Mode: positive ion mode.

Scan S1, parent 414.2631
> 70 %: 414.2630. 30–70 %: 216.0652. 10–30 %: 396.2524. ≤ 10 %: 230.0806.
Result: Ion C25H36NO4+, likely [M+H]+ of C25H35NO4; structure open. Confidence 0.99. RT = 1924 s.
Chance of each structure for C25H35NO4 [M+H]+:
  CCC(C)CC(C)CCC1CCCC(c2c(O)c(-c3ccc(O)cc3)c[nH]c2=O)O1, p=0.21
  CCC(C)CC(C)CCC1CCCC(c2c(O)c(-c3ccccc3)cn(O)c2=O)O1 (in silico), p=0.04
  none of these, p=0.75
Annotated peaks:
  216.0652 C12H10NO3+
  230.0806 C13H12NO3+
  396.2524 C25H34NO3+ (H2O lost)
  414.2630 C25H36NO4+ precursor

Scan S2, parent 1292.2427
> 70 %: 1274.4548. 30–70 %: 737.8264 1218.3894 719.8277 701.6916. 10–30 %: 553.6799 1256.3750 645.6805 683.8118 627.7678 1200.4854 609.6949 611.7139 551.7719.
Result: No confident match or formula. RT = 1920 s

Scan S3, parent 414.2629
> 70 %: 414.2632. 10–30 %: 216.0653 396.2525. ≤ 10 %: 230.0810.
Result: Ion C25H36NO4+, likely [M+H]+ of C25H35NO4; structure open. Confidence 0.99. RT = 1906 s.
Chance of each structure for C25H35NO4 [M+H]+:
  CCC(C)CC(C)CCC1CCCC(c2c(O)c(-c3ccc(O)cc3)c[nH]c2=O)O1, p=0.21
  CCC(C)CC(C)CCC1CCCC(c2c(O)c(-c3ccccc3)cn(O)c2=O)O1 (in silico), p=0.04
  none of these, p=0.75
Annotated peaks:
  216.0653 C12H10NO3+
  230.0810 C13H12NO3+
  396.2525 C25H34NO3+ (H2O lost)
  414.2632 C25H36NO4+ precursor

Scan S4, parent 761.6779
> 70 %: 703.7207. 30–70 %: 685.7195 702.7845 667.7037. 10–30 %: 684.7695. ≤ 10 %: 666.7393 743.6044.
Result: No annotation. RT = 1978 s

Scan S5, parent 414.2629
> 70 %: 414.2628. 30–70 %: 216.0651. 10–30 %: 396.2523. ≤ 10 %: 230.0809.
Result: Ion C25H36NO4+, likely [M+H]+ of C25H35NO4; structure open. Confidence 0.99. RT = 2002 s.
Chance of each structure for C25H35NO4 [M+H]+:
  CCC(C)CC(C)CCC1CCCC(c2c(O)c(-c3ccc(O)cc3)c[nH]c2=O)O1, p=0.21
  CCC(C)CC(C)CCC1CCCC(c2c(O)c(-c3ccccc3)cn(O)c2=O)O1 (in silico), p=0.04
  none of these, p=0.75
Annotated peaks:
  216.0651 C12H10NO3+
  230.0809 C13H12NO3+
  396.2523 C25H34NO3+ (H2O lost)
  414.2628 C25H36NO4+ precursor

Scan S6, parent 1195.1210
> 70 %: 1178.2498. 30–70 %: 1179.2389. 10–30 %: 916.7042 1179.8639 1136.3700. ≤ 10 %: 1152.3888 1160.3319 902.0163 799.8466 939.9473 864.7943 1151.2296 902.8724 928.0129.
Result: Unassigned. RT = 1925 s

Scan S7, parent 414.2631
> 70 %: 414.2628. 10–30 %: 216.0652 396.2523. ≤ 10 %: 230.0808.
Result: Ion C25H36NO4+, likely [M+H]+ of C25H35NO4; structure open. Confidence 0.99. RT = 1958 s.
Chance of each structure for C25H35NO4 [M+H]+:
  CCC(C)CC(C)CCC1CCCC(c2c(O)c(-c3ccc(O)cc3)c[nH]c2=O)O1, p=0.21
  CCC(C)CC(C)CCC1CCCC(c2c(O)c(-c3ccccc3)cn(O)c2=O)O1 (in silico), p=0.04
  none of these, p=0.75
Annotated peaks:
  216.0652 C12H10NO3+
  230.0808 C13H12NO3+
  396.2523 C25H34NO3+ (H2O lost)
  414.2628 C25H36NO4+ precursor

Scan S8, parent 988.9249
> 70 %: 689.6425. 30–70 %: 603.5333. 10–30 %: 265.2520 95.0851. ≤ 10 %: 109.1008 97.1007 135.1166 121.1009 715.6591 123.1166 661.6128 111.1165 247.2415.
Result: triacylglycerol; TG 60:2; C63H118O6; [M+NH4]+. RT = 1893 s.
Annotated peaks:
  95.0851 C7H11+
  97.1007 C7H13+
  109.1008 C8H13+
  111.1165 C8H15+
  121.1009 C9H13+
  123.1166 C9H15+
  135.1166 C10H15+
  247.2415 C18H31+
  265.2520 C18H33O+
  603.5333 C39H71O4+
  661.6128 C43H81O4+
  689.6425 C45H85O4+
  715.6591 C47H87O4+

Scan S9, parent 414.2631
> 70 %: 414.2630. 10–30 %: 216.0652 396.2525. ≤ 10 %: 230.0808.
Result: Ion C25H36NO4+, likely [M+H]+ of C25H35NO4; structure open. Confidence 0.99. RT = 2022 s.
Chance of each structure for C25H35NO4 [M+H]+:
  CCC(C)CC(C)CCC1CCCC(c2c(O)c(-c3ccc(O)cc3)c[nH]c2=O)O1, p=0.21
  CCC(C)CC(C)CCC1CCCC(c2c(O)c(-c3ccccc3)cn(O)c2=O)O1 (in silico), p=0.04
  none of these, p=0.75
Annotated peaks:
  216.0652 C12H10NO3+
  230.0808 C13H12NO3+
  396.2525 C25H34NO3+ (H2O lost)
  414.2630 C25H36NO4+ precursor

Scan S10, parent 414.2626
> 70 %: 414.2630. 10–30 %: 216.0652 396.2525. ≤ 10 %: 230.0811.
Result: Ion C25H36NO4+, likely [M+H]+ of C25H35NO4; structure open. Confidence 0.99. RT = 1876 s.
Chance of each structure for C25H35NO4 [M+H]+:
  CCC(C)CC(C)CCC1CCCC(c2c(O)c(-c3ccc(O)cc3)c[nH]c2=O)O1, p=0.21
  CCC(C)CC(C)CCC1CCCC(c2c(O)c(-c3ccccc3)cn(O)c2=O)O1 (in silico), p=0.04
  none of these, p=0.75
Annotated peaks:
  216.0652 C12H10NO3+
  230.0811 C13H12NO3+
  396.2525 C25H34NO3+ (H2O lost)
  414.2630 C25H36NO4+ precursor

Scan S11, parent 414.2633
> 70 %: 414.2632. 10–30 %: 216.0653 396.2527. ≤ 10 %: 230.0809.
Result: Ion C25H36NO4+, likely [M+H]+ of C25H35NO4; structure open. Confidence 0.99. RT = 2010 s.
Chance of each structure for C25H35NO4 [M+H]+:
  CCC(C)CC(C)CCC1CCCC(c2c(O)c(-c3ccc(O)cc3)c[nH]c2=O)O1, p=0.21
  CCC(C)CC(C)CCC1CCCC(c2c(O)c(-c3ccccc3)cn(O)c2=O)O1 (in silico), p=0.04
  none of these, p=0.75
Annotated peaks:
  216.0653 C12H10NO3+
  230.0809 C13H12NO3+
  396.2527 C25H34NO3+ (H2O lost)
  414.2632 C25H36NO4+ precursor

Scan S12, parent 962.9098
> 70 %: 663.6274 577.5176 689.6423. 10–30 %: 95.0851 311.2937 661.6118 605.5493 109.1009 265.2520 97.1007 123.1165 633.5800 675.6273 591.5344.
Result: Lipid: TG 58:1 (C61H116O6, [M+NH4]+). RT = 1895 s.
Annotated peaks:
  95.0851 C7H11+
  97.1007 C7H13+
  109.1009 C8H13+
  123.1165 C9H15+
  265.2520 C18H33O+
  311.2937 C20H39O2+
  577.5176 C37H69O4+
  591.5344 C38H71O4+
  605.5493 C39H73O4+
  633.5800 C41H77O4+
  661.6118 C43H81O4+
  663.6274 C43H83O4+
  675.6273 C44H83O4+
  689.6423 C45H85O4+

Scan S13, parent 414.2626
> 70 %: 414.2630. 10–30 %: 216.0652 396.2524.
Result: Ion C25H36NO4+, likely [M+H]+ of C25H35NO4; structure open. Confidence 0.99. RT = 1949 s.
Chance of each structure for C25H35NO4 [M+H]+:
  CCC(C)CC(C)CCC1CCCC(c2c(O)c(-c3ccc(O)cc3)c[nH]c2=O)O1, p=0.21
  CCC(C)CC(C)CCC1CCCC(c2c(O)c(-c3ccccc3)cn(O)c2=O)O1 (in silico), p=0.04
  none of these, p=0.75
Annotated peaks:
  216.0652 C12H10NO3+
  396.2524 C25H34NO3+ (H2O lost)
  414.2630 C25H36NO4+ precursor

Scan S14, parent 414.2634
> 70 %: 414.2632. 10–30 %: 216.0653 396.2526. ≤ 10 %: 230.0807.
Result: Ion C25H36NO4+, likely [M+H]+ of C25H35NO4; structure open. Confidence 0.99. RT = 1968 s.
Chance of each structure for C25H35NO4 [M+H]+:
  CCC(C)CC(C)CCC1CCCC(c2c(O)c(-c3ccc(O)cc3)c[nH]c2=O)O1, p=0.21
  CCC(C)CC(C)CCC1CCCC(c2c(O)c(-c3ccccc3)cn(O)c2=O)O1 (in silico), p=0.04
  none of these, p=0.75
Annotated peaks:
  216.0653 C12H10NO3+
  230.0807 C13H12NO3+
  396.2526 C25H34NO3+ (H2O lost)
  414.2632 C25H36NO4+ precursor

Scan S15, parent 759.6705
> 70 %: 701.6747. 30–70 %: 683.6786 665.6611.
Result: Unknown. RT = 1899 s

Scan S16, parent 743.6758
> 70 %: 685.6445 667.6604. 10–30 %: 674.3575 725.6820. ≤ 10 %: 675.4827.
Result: Unassigned. RT = 1899 s

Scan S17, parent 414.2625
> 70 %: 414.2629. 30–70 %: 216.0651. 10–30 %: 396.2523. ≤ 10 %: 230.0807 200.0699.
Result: Ion C25H36NO4+, likely [M+H]+ of C25H35NO4; structure open. Confidence 0.98. RT = 1916 s.
Chance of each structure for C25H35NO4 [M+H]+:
  CCC(C)CC(C)CCC1CCCC(c2c(O)c(-c3ccc(O)cc3)c[nH]c2=O)O1, p=0.21
  CCC(C)CC(C)CCC1CCCC(c2c(O)c(-c3ccccc3)cn(O)c2=O)O1 (in silico), p=0.04
  none of these, p=0.75
Annotated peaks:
  200.0699 C12H10NO2+
  216.0651 C12H10NO3+
  230.0807 C13H12NO3+
  396.2523 C25H34NO3+ (H2O lost)
  414.2629 C25H36NO4+ precursor

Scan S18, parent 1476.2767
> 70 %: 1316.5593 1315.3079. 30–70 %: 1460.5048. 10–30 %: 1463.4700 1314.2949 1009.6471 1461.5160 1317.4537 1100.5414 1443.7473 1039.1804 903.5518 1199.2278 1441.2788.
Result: Not annotated. RT = 1918 s

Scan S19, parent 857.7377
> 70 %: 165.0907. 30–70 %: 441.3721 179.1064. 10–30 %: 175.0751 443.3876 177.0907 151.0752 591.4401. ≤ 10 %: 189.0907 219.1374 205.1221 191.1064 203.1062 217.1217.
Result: Unknown. RT = 1992 s

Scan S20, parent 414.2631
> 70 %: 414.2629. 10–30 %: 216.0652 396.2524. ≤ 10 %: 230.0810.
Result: Ion C25H36NO4+, likely [M+H]+ of C25H35NO4; structure open. Confidence 0.99. RT = 1979 s.
Chance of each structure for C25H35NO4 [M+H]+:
  CCC(C)CC(C)CCC1CCCC(c2c(O)c(-c3ccc(O)cc3)c[nH]c2=O)O1, p=0.21
  CCC(C)CC(C)CCC1CCCC(c2c(O)c(-c3ccccc3)cn(O)c2=O)O1 (in silico), p=0.04
  none of these, p=0.75
Annotated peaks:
  216.0652 C12H10NO3+
  230.0810 C13H12NO3+
  396.2524 C25H34NO3+ (H2O lost)
  414.2629 C25H36NO4+ precursor

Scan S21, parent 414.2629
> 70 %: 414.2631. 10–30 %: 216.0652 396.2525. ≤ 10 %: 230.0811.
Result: Ion C25H36NO4+, likely [M+H]+ of C25H35NO4; structure open. Confidence 0.99. RT = 1896 s.
Chance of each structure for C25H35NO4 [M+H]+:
  CCC(C)CC(C)CCC1CCCC(c2c(O)c(-c3ccc(O)cc3)c[nH]c2=O)O1, p=0.21
  CCC(C)CC(C)CCC1CCCC(c2c(O)c(-c3ccccc3)cn(O)c2=O)O1 (in silico), p=0.04
  none of these, p=0.75
Annotated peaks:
  216.0652 C12H10NO3+
  230.0811 C13H12NO3+
  396.2525 C25H34NO3+ (H2O lost)
  414.2631 C25H36NO4+ precursor

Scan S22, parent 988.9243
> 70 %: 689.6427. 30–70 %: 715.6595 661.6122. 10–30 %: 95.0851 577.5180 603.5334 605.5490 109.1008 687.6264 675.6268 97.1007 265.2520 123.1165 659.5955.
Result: triacylglycerol; TG 60:2; C63H118O6; [M+NH4]+. RT = 1884 s.
Annotated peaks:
  95.0851 C7H11+
  97.1007 C7H13+
  109.1008 C8H13+
  123.1165 C9H15+
  265.2520 C18H33O+
  577.5180 C37H69O4+
  603.5334 C39H71O4+
  605.5490 C39H73O4+
  659.5955 C43H79O4+
  661.6122 C43H81O4+
  675.6268 C44H83O4+
  687.6264 C45H83O4+
  689.6427 C45H85O4+
  715.6595 C47H87O4+

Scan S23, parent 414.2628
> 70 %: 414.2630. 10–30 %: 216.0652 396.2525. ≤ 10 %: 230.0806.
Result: Ion C25H36NO4+, likely [M+H]+ of C25H35NO4; structure open. Confidence 0.99. RT = 1941 s.
Chance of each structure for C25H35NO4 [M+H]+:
  CCC(C)CC(C)CCC1CCCC(c2c(O)c(-c3ccc(O)cc3)c[nH]c2=O)O1, p=0.21
  CCC(C)CC(C)CCC1CCCC(c2c(O)c(-c3ccccc3)cn(O)c2=O)O1 (in silico), p=0.04
  none of these, p=0.75
Annotated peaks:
  216.0652 C12H10NO3+
  230.0806 C13H12NO3+
  396.2525 C25H34NO3+ (H2O lost)
  414.2630 C25H36NO4+ precursor

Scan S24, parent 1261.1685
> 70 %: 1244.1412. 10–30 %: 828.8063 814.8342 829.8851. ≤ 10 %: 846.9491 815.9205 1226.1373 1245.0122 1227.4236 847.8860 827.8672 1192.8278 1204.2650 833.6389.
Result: Unknown. RT = 1977 s

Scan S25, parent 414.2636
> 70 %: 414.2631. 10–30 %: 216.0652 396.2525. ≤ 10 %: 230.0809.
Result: Ion C25H36NO4+, likely [M+H]+ of C25H35NO4; structure open. Confidence 0.99. RT = 2034 s.
Chance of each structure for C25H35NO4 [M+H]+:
  CCC(C)CC(C)CCC1CCCC(c2c(O)c(-c3ccc(O)cc3)c[nH]c2=O)O1, p=0.21
  CCC(C)CC(C)CCC1CCCC(c2c(O)c(-c3ccccc3)cn(O)c2=O)O1 (in silico), p=0.04
  none of these, p=0.75
Annotated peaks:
  216.0652 C12H10NO3+
  230.0809 C13H12NO3+
  396.2525 C25H34NO3+ (H2O lost)
  414.2631 C25H36NO4+ precursor

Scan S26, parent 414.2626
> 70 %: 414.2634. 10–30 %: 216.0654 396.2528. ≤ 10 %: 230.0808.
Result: Ion C25H36NO4+, likely [M+H]+ of C25H35NO4; structure open. Confidence 0.99. RT = 1933 s.
Chance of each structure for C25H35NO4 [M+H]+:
  CCC(C)CC(C)CCC1CCCC(c2c(O)c(-c3ccc(O)cc3)c[nH]c2=O)O1, p=0.21
  CCC(C)CC(C)CCC1CCCC(c2c(O)c(-c3ccccc3)cn(O)c2=O)O1 (in silico), p=0.04
  none of these, p=0.75
Annotated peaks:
  216.0654 C12H10NO3+
  230.0808 C13H12NO3+
  396.2528 C25H34NO3+ (H2O lost)
  414.2634 C25H36NO4+ precursor

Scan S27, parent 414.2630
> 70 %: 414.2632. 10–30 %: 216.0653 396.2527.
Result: Ion C25H36NO4+, likely [M+H]+ of C25H35NO4; structure open. Confidence 0.99. RT = 1991 s.
Chance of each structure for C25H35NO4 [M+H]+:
  CCC(C)CC(C)CCC1CCCC(c2c(O)c(-c3ccc(O)cc3)c[nH]c2=O)O1, p=0.21
  CCC(C)CC(C)CCC1CCCC(c2c(O)c(-c3ccccc3)cn(O)c2=O)O1 (in silico), p=0.04
  none of these, p=0.75
Annotated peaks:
  216.0653 C12H10NO3+
  396.2527 C25H34NO3+ (H2O lost)
  414.2632 C25H36NO4+ precursor

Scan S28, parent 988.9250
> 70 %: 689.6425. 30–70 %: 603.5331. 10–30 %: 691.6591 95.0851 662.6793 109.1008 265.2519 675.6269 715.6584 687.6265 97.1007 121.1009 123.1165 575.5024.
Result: [M+NH4]+ of TG 60:2, C63H118O6 (rule-based lipid annotation). RT = 1904 s.
Annotated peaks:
  95.0851 C7H11+
  97.1007 C7H13+
  109.1008 C8H13+
  121.1009 C9H13+
  123.1165 C9H15+
  265.2519 C18H33O+
  575.5024 C37H67O4+
  603.5331 C39H71O4+
  662.6793 C44H88NO2+
  675.6269 C44H83O4+
  687.6265 C45H83O4+
  689.6425 C45H85O4+
  691.6591 C45H87O4+
  715.6584 C47H87O4+

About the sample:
Source given for the study: soil microbial community
MS platform: LTQ Orbitrap Velos Pro
Sample metadata: method: LC-MS/MS positive mode, reversed-phase lipidomics; time: 10 min after wet-up; material: arid grassland soil; treatment: rewetting with water to 19% gravimetric water
Title: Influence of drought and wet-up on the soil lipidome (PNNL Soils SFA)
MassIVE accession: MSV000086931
